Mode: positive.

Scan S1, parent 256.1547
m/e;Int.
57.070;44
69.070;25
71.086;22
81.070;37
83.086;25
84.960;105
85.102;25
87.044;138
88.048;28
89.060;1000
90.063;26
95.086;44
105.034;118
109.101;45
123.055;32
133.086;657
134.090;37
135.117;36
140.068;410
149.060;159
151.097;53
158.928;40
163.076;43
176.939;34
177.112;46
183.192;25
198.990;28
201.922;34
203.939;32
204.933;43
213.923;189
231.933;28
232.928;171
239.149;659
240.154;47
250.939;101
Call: Composition C13H22NO4+; not identified further. Another ion of the same compound would help confirm this. Estimated probability 0.93. Observed at 514 s.
Peak formulas, by exact mass: 57.070 C4H9+ (C9H13NO4 lost); 87.044 C4H7O2+ (C9H15NO2 lost); 89.060 C4H9O2+ (C9H13NO2 lost); 95.086 C7H11+ (C6H11NO4 lost); 105.034 C7H5O+ (C6H17NO3 lost); 109.101 C8H13+ (C5H9NO4 lost); 133.086 C6H13O3+ (C7H9NO lost); 151.097 C6H15O4+ (C7H7N lost); 163.076 C10H11O2+ (C3H11NO2 lost); 177.112 C8H17O4+ (C5H5N lost)

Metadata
Source: Homo sapiens
Mass spectrometer: Q Exactive
Sample: extract: ethanol-water (9:1); material: feces; method: C18 reverse phase, positive ESI, Q Exactive
